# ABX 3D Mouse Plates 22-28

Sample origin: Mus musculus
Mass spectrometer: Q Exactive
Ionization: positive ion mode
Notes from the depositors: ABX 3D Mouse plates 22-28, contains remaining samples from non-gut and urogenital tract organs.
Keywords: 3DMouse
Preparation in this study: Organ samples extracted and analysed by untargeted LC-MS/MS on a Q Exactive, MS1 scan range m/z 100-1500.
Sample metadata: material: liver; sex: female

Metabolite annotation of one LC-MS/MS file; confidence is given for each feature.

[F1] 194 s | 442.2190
60.081 ... 4 / 70.065 ... 2 / 86.096 ... 30 C5H12N+ / 104.107 ... 91 C5H14NO+ / 105.110 ... 2 / 125.000 ... 7 C2H6O4P+ / 184.073 ... 100 C5H15NO4P+ / 185.076 ... 3 / 263.189 ... 2 / 280.099 ... 3 / 424.207 ... 8 C18H35NO8P+ loss of H2O
Likely formula C18H36NO9P ([M+H]+, ion C18H37NO9P+). Likely class: Glycerophospholipids. Estimated probability 0.91.

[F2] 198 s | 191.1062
57.034 ... 11 C3H5O+ / 91.054 ... 21 C7H7+ / 93.070 ... 12 C7H9+ loss of C5H6O2 / 105.070 ... 11 C8H9+ loss of C4H6O2 / 117.070 ... 45 C9H9+ loss of C3H6O2 / 131.085 ... 66 C10H11+ loss of C2H4O2 / 135.080 ... 13 C9H11O+ loss of C3H4O / 145.065 ... 19 C10H9O+ loss of C2H6O / 145.101 ... 36 C11H13+ loss of CH2O2 / 147.080 ... 10 C10H11O+ loss of C2H4O / 163.075 ... 10 C10H11O2+ loss of C2H4 / 163.112 ... 24 C11H15O+ loss of CO / 173.096 ... 31 C12H13O+ loss of H2O / 191.106 ... 100 precursor
Ion formula C12H15O2+; adduct and structure open. Estimated probability 1.00.
Ranked candidates: CCC=Cc1oc(O)c2c1CCC=C2 as [M+H]+, p=0.09 | O=C1CC2CCC(=O)C2CC=CCCO1 as [M+H-H2O]+, p=0.05 | O=C(O)CCCCCCC1=CC=CC1=O as [M+H-H2O]+ (in silico), p=0.04 | other, p=0.82

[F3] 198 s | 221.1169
55.018 ... 5 C3H3O+ / 71.086 ... 10 C5H11+ / 84.960 ... 4 / 90.977 ... 5 / 91.054 ... 10 C7H7+ / 109.028 ... 5 C6H5O2+ / 123.044 ... 5 C7H7O2+ loss of C6H10O / 133.064 ... 5 C9H9O+ loss of C4H8O2 / 139.112 ... 10 C9H15O+ loss of C4H2O2 / 147.080 ... 15 C10H11O+ loss of C3H6O2 / 151.111 ... 21 C10H15O+ loss of C3H2O2 / 161.059 ... 8 C10H9O2+ loss of C3H8O / 175.112 ... 5 C12H15O+ loss of CH2O2 / 221.117 ... 100 precursor
Ion formula C13H17O3+; adduct and structure open. Estimated probability 0.98.

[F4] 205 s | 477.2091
54.977 ... 1 / 70.065 ... 3 C4H8N+ / 72.081 ... 2 C4H10N+ / 86.096 ... 12 C5H12N+ / 100.972 ... 1 / 104.107 ... 5 C5H14NO+ / 110.071 ... 3 C5H8N3+ / 120.080 ... 1 C8H10N+ / 174.841 ... 1 / 184.074 ... 2 C10H8N4+• / 303.751 ... 1 / 459.196 ... 3 C30H24FN4+ loss of H2O / 477.208 ... 100 precursor
Level 4: C30H25FN4O | [M+H]+.

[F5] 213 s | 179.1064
69.034 ... 12 C4H5O+ / 91.054 ... 28 C7H7+ loss of C4H8O2 / 105.070 ... 29 C8H9+ loss of C3H6O2 / 109.065 ... 13 C7H9O+ loss of C4H6O / 119.049 ... 15 C8H7O+ loss of C3H8O / 119.085 ... 100 C9H11+ loss of C2H4O2 / 121.065 ... 81 C8H9O+ loss of C3H6O / 133.101 ... 28 C10H13+ loss of CH2O2 / 143.085 ... 18 C11H11+ loss of 2 H2O / 147.081 ... 17 C10H11O+ loss of CH4O / 155.975 ... 12 / 161.096 ... 27 C11H13O+ loss of H2O / 162.055 ... 92 / 179.106 ... 37 precursor
Ion formula C11H15O2+; adduct and structure open. Estimated probability 0.99.

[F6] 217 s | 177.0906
79.054 ... 17 C6H7+ loss of C5H6O2 / 81.034 ... 21 C5H5O+ loss of C6H8O / 91.054 ... 19 C7H7+ loss of C4H6O2 / 93.070 ... 16 C7H9+ loss of C4H4O2 / 105.070 ... 19 C8H9+ loss of C3H4O2 / 107.049 ... 15 C7H7O+ loss of C4H6O / 117.070 ... 26 C9H9+ loss of C2H4O2 / 121.064 ... 17 C8H9O+ loss of C3H4O / 131.085 ... 44 C10H11+ loss of CH2O2 / 133.064 ... 22 C9H9O+ loss of C2H4O / 135.080 ... 24 C9H11O+ loss of C2H2O / 149.096 ... 34 C10H13O+ loss of CO / 159.080 ... 48 C11H11O+ loss of H2O / 177.091 ... 100 precursor
Likely formula C11H12O2 ([M+H]+, ion C11H13O2+). Estimated probability 0.83.

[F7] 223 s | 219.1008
91.054 ... 10 C7H7+ / 107.049 ... 15 C7H7O+ / 109.065 ... 9 C7H9O+ / 117.070 ... 16 C9H9+ / 131.085 ... 9 C10H11+ loss of C3H4O3 / 135.044 ... 23 C8H7O2+ loss of C5H8O / 135.080 ... 9 C9H11O+ loss of C4H4O2 / 137.059 ... 10 C8H9O2+ loss of C5H6O / 145.101 ... 19 C11H13+ loss of C2H2O3 / 149.096 ... 9 C10H13O+ loss of C3H2O2 / 159.080 ... 31 C11H11O+ loss of C2H4O2 / 173.096 ... 9 C12H13O+ loss of CH2O2 / 177.091 ... 100 C11H13O2+ loss of C2H2O / 219.101 ... 93 precursor
Ion formula C13H15O3+; adduct and structure open. Estimated probability 1.00.

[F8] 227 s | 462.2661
126.022 ... 100 C2H8NO3S+ / 133.101 ... 13 C10H13+ / 147.117 ... 21 C11H15+ / 159.117 ... 38 C12H15+ / 161.132 ... 38 C12H17+ / 175.148 ... 15 C13H19+ / 185.132 ... 15 C14H17+ / 199.148 ... 20 C15H19+ / 208.063 ... 25 C7H14NO4S+ / 209.132 ... 13 C16H17+ / 213.163 ... 19 C16H21+ / 319.241 ... 32 C24H31+ / 337.252 ... 40 C24H33O+ / 462.267 ... 48 precursor
Best ion formula, uncertain: C26H40NO4S+. Estimated probability 0.64.

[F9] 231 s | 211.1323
69.070 ... 9 C5H9+ / 75.044 ... 14 / 81.070 ... 12 C6H9+ / 95.049 ... 47 C6H7O+ / 95.085 ... 26 C7H11+ / 109.101 ... 19 C8H13+ / 121.065 ... 13 / 123.117 ... 100 C9H15+ loss of C3H4O3 / 133.101 ... 14 C10H13+ loss of C2H6O3 / 137.096 ... 59 C9H13O+ loss of C3H6O2 / 139.075 ... 14 / 151.111 ... 27 C10H15O+ loss of C2H4O2 / 161.096 ... 13 C11H13O+ loss of CH6O2 / 179.106 ... 89 C11H15O2+ loss of CH4O
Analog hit: Methyl jasmonate | CCC=CCC1C(=O)CCC1CC(=O)OC | [M+H]+ | delta -14.0157 | -CH2. 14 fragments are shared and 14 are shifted. So [M+H]+ of C12H18O3. The scaffold is a hypothesis.

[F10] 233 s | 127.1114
67.054 ... 23 C5H7+ loss of C3H8O / 69.070 ... 33 C5H9+ loss of C3H6O / 71.049 ... 8 C4H7O+ loss of C4H8 / 81.070 ... 7 C6H9+ loss of C2H6O / 84.960 ... 3 / 109.101 ... 100 C8H13+ loss of H2O / 110.104 ... 5 / 127.112 ... 5 precursor
Ion formula C8H15O+; adduct and structure open. Estimated probability 1.00.

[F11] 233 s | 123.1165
55.055 ... 3 / 57.070 ... 7 C4H9+ loss of C5H6 / 67.054 ... 16 C5H7+ loss of C4H8 / 69.070 ... 2 / 72.937 ... 2 / 79.054 ... 7 C6H7+ loss of C3H8 / 80.049 ... 2 / 81.070 ... 100 C6H9+ loss of C3H6 / 82.073 ... 3 / 95.049 ... 6 / 95.085 ... 18 C7H11+ loss of C2H4 / 100.024 ... 6 / 123.117 ... 65 precursor
Ion formula C9H15+; adduct and structure open. Estimated probability 1.00.

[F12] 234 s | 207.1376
84.960 ... 26 / 91.054 ... 19 C7H7+ / 105.070 ... 35 C8H9+ / 109.065 ... 17 C7H9O+ loss of C6H10O / 119.085 ... 30 C9H11+ loss of C4H8O2 / 129.070 ... 9 C10H9+ loss of C3H10O2 / 133.065 ... 29 C9H9O+ loss of C4H10O / 137.059 ... 15 C8H9O2+ loss of C5H10 / 147.080 ... 26 C10H11O+ loss of C3H8O / 147.117 ... 22 C11H15+ loss of C2H4O2 / 149.060 ... 9 C9H9O2+ loss of C4H10 / 161.133 ... 26 C12H17+ loss of CH2O2 / 189.127 ... 18 C13H17O+ loss of H2O / 207.138 ... 100 precursor
Ion formula C13H19O2+; adduct and structure open. Estimated probability 0.99.

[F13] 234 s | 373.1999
57.034 ... 35 C3H5O+ / 69.070 ... 36 C5H9+ / 79.054 ... 47 C6H7+ / 85.028 ... 34 C4H5O2+ / 91.054 ... 52 C7H7+ / 95.049 ... 55 C6H7O+ / 97.065 ... 57 C6H9O+ / 104.107 ... 53 / 109.065 ... 50 C7H9O+ / 135.080 ... 41 C9H11O+ / 205.084 ... 38 / 347.427 ... 37 / 355.149 ... 33 / 373.200 ... 100 precursor
Ion formula C22H29O5+; adduct and structure open. Estimated probability 0.96.

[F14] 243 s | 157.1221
55.055 ... 41 C4H7+ / 69.070 ... 100 C5H9+ loss of C4H8O2 / 79.054 ... 23 C6H7+ loss of C3H10O2 / 83.049 ... 57 C5H7O+ loss of C4H10O / 93.070 ... 42 C7H9+ loss of C2H8O2 / 95.085 ... 24 C7H11+ loss of C2H6O2 / 97.065 ... 27 C6H9O+ loss of C3H8O / 97.101 ... 38 C7H13+ loss of C2H4O2 / 115.964 ... 23 / 121.101 ... 24 C9H13+ loss of 2 H2O / 125.002 ... 22 / 129.070 ... 22 / 139.111 ... 50 C9H15O+ loss of H2O / 157.122 ... 30 precursor
Likely formula C9H16O2 ([M+H]+, ion C9H17O2+). Estimated probability 0.72.
Ranked candidates for C9H16O2 [M+H]+: Delta-nonalactone, CCCCC1CCCC(=O)O1, p=0.10 | other, p=0.90

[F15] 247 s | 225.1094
69.034 ... 6 C4H5O+ / 69.070 ... 6 C5H9+ / 81.033 ... 6 C5H5O+ / 81.070 ... 12 C6H9+ / 91.054 ... 7 C7H7+ / 95.085 ... 6 C7H11+ / 96.044 ... 10 / 105.070 ... 10 C8H9+ / 109.065 ... 7 C7H9O+ / 109.101 ... 12 C8H13+ / 129.069 ... 6 C10H9+ loss of H9NaO4 / 142.050 ... 7 / 169.101 ... 7 / 225.110 ... 100 precursor
Ion formula C10H18NaO4+; adduct and structure open. This ion alone may not settle the call. Estimated probability 0.91.

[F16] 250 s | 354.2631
67.054 ... 9 C5H7+ / 71.086 ... 14 C5H11+ / 81.070 ... 13 C6H9+ / 93.070 ... 15 C7H9+ / 99.080 ... 11 C6H11O+ / 126.022 ... 9 / 211.148 ... 21 / 259.205 ... 10 C18H27O+ loss of C2H9NO3 / 276.231 ... 20 C18H30NO+ loss of C2H6O3 / 277.216 ... 15 C18H29O2+ loss of C2H7NO2 / 294.242 ... 100 C18H32NO2+ loss of C2H4O2 / 295.246 ... 9 / 336.253 ... 14 C20H34NO3+ loss of H2O / 354.263 ... 29 precursor
Ion formula C20H36NO4+; adduct and structure open. Estimated probability 1.00.

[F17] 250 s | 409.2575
71.086 ... 98 C5H11+ / 99.080 ... 75 C6H11O+ / 117.070 ... 45 C9H9+ / 131.085 ... 28 C10H11+ / 145.101 ... 20 C11H13+ / 157.101 ... 43 C12H13+ / 173.117 ... 23 C9H17O3+ / 173.132 ... 27 C13H17+ / 183.116 ... 47 C14H15+ / 185.096 ... 55 C13H13O+ / 201.127 ... 100 C14H17O+ / 203.106 ... 21 C13H15O2+ / 299.199 ... 26 C20H27O2+ / 391.246 ... 22 C23H35O5+ loss of H2O
Ion formula C23H37O6+; adduct and structure open. Estimated probability 1.00.

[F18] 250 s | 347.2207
71.086 ... 48 C5H11+ / 79.054 ... 23 C6H7+ / 81.070 ... 35 C6H9+ / 95.049 ... 24 C6H7O+ / 101.060 ... 50 C5H9O2+ / 107.049 ... 80 C7H7O+ / 111.044 ... 40 C6H7O2+ / 121.065 ... 36 C8H9O+ / 125.060 ... 59 C7H9O2+ / 149.060 ... 37 C9H9O2+ / 203.143 ... 100 C14H19O+ / 297.184 ... 47 C20H25O2+ loss of CH6O2 / 315.195 ... 73 C20H27O3+ loss of CH4O / 347.221 ... 69 precursor
Ion formula C21H31O4+; adduct and structure open. Estimated probability 1.00.

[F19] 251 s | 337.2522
81.070 ... 5 C6H9+ / 85.065 ... 5 C5H9O+ / 171.117 ... 7 C13H15+ / 183.117 ... 8 C14H15+ / 209.132 ... 100 C16H17+ / 210.136 ... 7 / 211.148 ... 3 / 223.148 ... 3 / 225.163 ... 3 / 227.143 ... 46 C16H19O+ / 237.162 ... 3 / 293.226 ... 8 C22H29+ loss of C2H4O / 319.242 ... 42 C24H31+ loss of H2O / 337.252 ... 55 precursor
Best ion formula, uncertain: C24H33O+. Estimated probability 0.84.

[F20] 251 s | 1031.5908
56.050 ... 19 C3H6N+ / 70.065 ... 38 C4H8N+ / 74.060 ... 20 C3H8NO+ / 84.044 ... 30 C4H6NO+ / 84.081 ... 53 C5H10N+ / 86.096 ... 85 C5H12N+ / 87.055 ... 18 C3H7N2O+ / 120.081 ... 28 C8H10N+ / 126.022 ... 33 C2H8NO3S+ / 129.102 ... 64 C6H13N2O+ / 227.143 ... 20 C16H19O+ / 319.242 ... 22 / 337.252 ... 54 / 462.266 ... 100 C26H40NO4S+
Ion formula C52H91N2O14S2+; adduct and structure open. Estimated probability 1.00.
Ranked candidates for C26H45NO7S [2M+H]+: Taurocholic acid, CC(CCC(=O)NCCS(=O)(=O)O)C1CCC2C3C(O)CC4CC(O)CCC4(C)C3CC(O)C12C, p=0.30 | CC(CCC(=O)NCCS(=O)(=O)O)C1CCC2C3(O)CCC4CC(O)CCC4(C)C3CC(O)C12C, p=0.08 | taurohyocholic acid, CC(CCC(=O)NCCS(=O)(=O)O)C1CCC2C3C(O)C(O)C4CC(O)CCC4(C)C3CCC12C, p=0.04 | CC(CCC(=O)NCCS(=O)(=O)O)C1C(O)CC2C3C(O)CC4CC(O)CCC4(C)C3CCC21C, p=0.04 | other, p=0.54

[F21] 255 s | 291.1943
67.054 ... 9 C5H7+ / 81.070 ... 24 C6H9+ / 93.070 ... 13 C7H9+ / 95.085 ... 9 C7H11+ / 107.049 ... 10 C7H7O+ / 119.085 ... 9 C9H11+ / 121.064 ... 11 C8H9O+ / 129.070 ... 8 C10H9+ / 135.080 ... 10 C9H11O+ / 159.117 ... 7 C12H15+ / 161.096 ... 8 C11H13O+ / 175.112 ... 8 C12H15O+ / 273.184 ... 30 C18H25O2+ loss of H2O / 291.195 ... 100 precursor
Ion formula C18H27O3+; adduct and structure open. Estimated probability 1.00.

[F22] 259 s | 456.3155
59.049 ... 88 C3H7O+ / 84.954 ... 3 / 103.075 ... 27 C5H11O2+ / 117.091 ... 5 C6H13O2+ / 131.070 ... 100 C6H11O3+ / 196.199 ... 4 / 261.154 ... 3
Likely formula C21H42O9 ([M+NH4]+, ion C21H46NO9+). Estimated probability 0.99.
Ranked candidates for C21H42O9 [M+NH4]+: CC(O)COC(C)COC(C)COC(C)COC(C)COC(C)COC(C)C(=O)O (in silico), p=0.15 | CC(O)COC(C)COC(C)COC(C)COC(C)COC(C)COCCC(=O)O, p=0.05 | other, p=0.80

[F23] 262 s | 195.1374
67.054 ... 59 C5H7+ / 79.054 ... 36 C6H7+ / 81.034 ... 100 C5H5O+ / 81.070 ... 99 C6H9+ / 93.070 ... 83 C7H9+ / 95.085 ... 51 C7H11+ / 107.085 ... 35 C8H11+ loss of C4H8O2 / 133.101 ... 31 C10H13+ loss of C2H6O2 / 135.044 ... 59 / 135.117 ... 71 C10H15+ loss of C2H4O2 / 149.132 ... 34 C11H17+ loss of CH2O2 / 151.112 ... 39 C10H15O+ loss of C2H4O / 159.116 ... 28 C12H15+ loss of 2 H2O / 195.138 ... 70 precursor
Ion formula C12H19O2+; adduct and structure open. Estimated probability 1.00.

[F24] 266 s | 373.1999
67.054 ... 5 C5H7+ / 81.070 ... 6 C6H9+ / 91.054 ... 4 C7H7+ / 93.069 ... 5 C7H9+ / 95.085 ... 5 C7H11+ / 109.065 ... 5 C7H9O+ / 111.044 ... 4 C6H7O2+ / 129.070 ... 4 C10H9+ / 131.085 ... 6 C10H11+ / 133.064 ... 5 C9H9O+ / 135.044 ... 4 C8H7O2+ / 143.086 ... 5 C11H11+ / 355.190 ... 13 C22H27O4+ loss of H2O / 373.199 ... 100 precursor
Ion formula C22H29O5+; adduct and structure open. Estimated probability 0.99.

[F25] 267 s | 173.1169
59.050 ... 6 C3H7O+ / 67.055 ... 86 C5H7+ / 81.070 ... 9 C6H9+ loss of C3H8O3 / 83.086 ... 10 C6H11+ loss of C3H6O3 / 91.054 ... 7 C7H7+ loss of C2H10O3 / 95.085 ... 6 C7H11+ loss of C2H6O3 / 109.101 ... 100 C8H13+ loss of CH2O2 + H2O / 110.104 ... 6 / 117.070 ... 8 / 119.085 ... 7 C9H11+ loss of 3 H2O / 122.019 ... 6 / 131.085 ... 9 / 150.014 ... 11 / 173.117 ... 10 precursor
Ion formula C9H17O3+; adduct and structure open. Estimated probability 1.00.

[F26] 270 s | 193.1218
58.066 ... 10 / 71.086 ... 16 C5H11+ / 79.054 ... 10 C6H7+ / 81.034 ... 23 C5H5O+ / 81.070 ... 10 C6H9+ / 91.054 ... 12 C7H7+ / 95.049 ... 26 C6H7O+ loss of C6H10O / 105.070 ... 14 C8H9+ loss of C4H8O2 / 133.065 ... 15 C9H9O+ loss of C3H8O / 133.101 ... 15 C10H13+ loss of C2H4O2 / 135.044 ... 32 C8H7O2+ loss of C4H10 / 137.059 ... 15 C8H9O2+ loss of C4H8 / 165.127 ... 14 C11H17O+ loss of CO / 193.122 ... 100 precursor
Ion formula C12H17O2+; adduct and structure open. Estimated probability 0.96.

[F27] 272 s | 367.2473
67.054 ... 38 C5H7+ / 71.086 ... 74 C5H11+ / 81.070 ... 41 C6H9+ / 93.070 ... 54 C7H9+ / 99.080 ... 50 C6H11O+ / 107.085 ... 40 C8H11+ / 133.101 ... 58 C10H13+ / 141.091 ... 43 C8H13O2+ / 149.096 ... 40 C10H13O+ / 151.112 ... 40 C10H15O+ / 177.127 ... 40 C12H17O+ / 275.199 ... 100 C18H27O2+ loss of C3H8O3 / 293.211 ... 39 C18H29O3+ loss of C3H6O2 / 367.249 ... 64 precursor
Ion formula C21H35O5+; adduct and structure open. Estimated probability 1.00.

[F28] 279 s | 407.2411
71.086 ... 17 C5H11+ / 99.080 ... 14 C6H11O+ / 105.070 ... 7 C8H9+ / 111.044 ... 10 C6H7O2+ / 129.054 ... 20 C6H9O3+ / 171.117 ... 7 C13H15+ / 199.112 ... 8 C14H15O+ / 203.143 ... 7 C14H19O+ / 205.159 ... 7 C14H21O+ / 217.122 ... 9 C14H17O2+ / 235.132 ... 8 C14H19O3+ / 315.194 ... 8 C20H27O3+ loss of C3H8O3 / 389.231 ... 9 C23H33O5+ loss of H2O / 407.242 ... 100 precursor
Best ion formula, uncertain: C23H35O6+. This ion alone may not settle the call. Estimated probability 0.77.

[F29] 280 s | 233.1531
69.070 ... 24 C5H9+ / 81.034 ... 77 C5H5O+ / 84.960 ... 27 / 91.054 ... 28 C7H7+ / 105.070 ... 30 C8H9+ / 119.085 ... 22 C9H11+ / 121.065 ... 24 C8H9O+ / 133.101 ... 28 C10H13+ / 145.065 ... 15 C10H9O+ loss of C5H12O / 145.101 ... 25 C11H13+ loss of C4H8O2 / 163.075 ... 29 C10H11O2+ loss of C5H10 / 215.142 ... 21 / 224.124 ... 33 / 233.154 ... 100 precursor
Ion formula C15H21O2+; adduct and structure open. Estimated probability 0.99.

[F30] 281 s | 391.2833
81.070 ... 16 C6H9+ / 105.070 ... 19 C8H9+ / 131.085 ... 12 C10H11+ / 133.101 ... 22 C10H13+ / 145.101 ... 18 C11H13+ / 147.117 ... 14 C11H15+ / 159.117 ... 55 C12H15+ / 161.132 ... 14 C12H17+ / 173.132 ... 13 C13H17+ / 199.148 ... 13 C15H19+ / 337.252 ... 23 C24H33O+ loss of 3 H2O / 355.263 ... 100 C24H35O2+ loss of 2 H2O / 356.266 ... 14 / 373.273 ... 41 C24H37O3+ loss of H2O
Likely formula C24H38O4 ([M+H]+, ion C24H39O4+). Estimated probability 0.81.
Ranked candidates for C24H38O4 [M+H]+: CC(CCC(=O)O)C1CCC2C3CC(=O)C4CC(O)CCC4(C)C3CCC12C, p=0.09 | 3beta,7beta-Dihydroxychol-5-en-24-oic Acid, CC(CCC(=O)O)C1CCC2C3C(O)C=C4CC(O)CCC4(C)C3CCC12C, p=0.05 | other, p=0.86

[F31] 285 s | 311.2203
55.018 ... 40 C3H3O+ / 55.055 ... 12 C4H7+ / 67.054 ... 14 C5H7+ / 71.086 ... 15 C5H11+ / 83.086 ... 16 C6H11+ / 95.086 ... 15 C7H11+ / 99.080 ... 10 C6H11O+ / 109.101 ... 12 C8H13+ / 111.080 ... 100 C7H11O+ / 121.101 ... 16 C9H13+ / 139.111 ... 19 C9H15O+ / 151.112 ... 15 C10H15O+ / 293.210 ... 28 C18H29O3+ loss of H2O / 311.222 ... 23 precursor
Ion formula C18H31O4+; adduct and structure open. Estimated probability 0.99.

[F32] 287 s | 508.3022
60.081 ... 4 C3H10N+ / 71.086 ... 2 / 86.096 ... 18 C5H12N+ / 104.107 ... 83 C5H14NO+ / 125.000 ... 5 C2H6O4P+ / 184.073 ... 100 C5H15NO4P+ / 293.210 ... 21 C18H29O3+ / 367.247 ... 11 C21H35O5+ / 508.304 ... 10 precursor
Likely formula C24H46NO8P ([M+H]+, ion C24H47NO8P+). Estimated probability 0.83.

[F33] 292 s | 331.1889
79.055 ... 7 C6H7+ / 81.070 ... 8 C6H9+ / 91.054 ... 7 C7H7+ / 99.080 ... 9 C6H11O+ / 109.065 ... 7 C7H9O+ / 119.085 ... 6 C9H11+ / 131.086 ... 9 C10H11+ / 141.069 ... 7 C11H9+ / 149.060 ... 11 C9H9O2+ / 201.127 ... 6 C14H17O+ / 208.950 ... 6 / 221.116 ... 13 C13H17O3+ / 313.179 ... 20 C20H25O3+ loss of H2O / 331.188 ... 100 precursor
Ion formula C20H27O4+; adduct and structure open. Estimated probability 0.94.
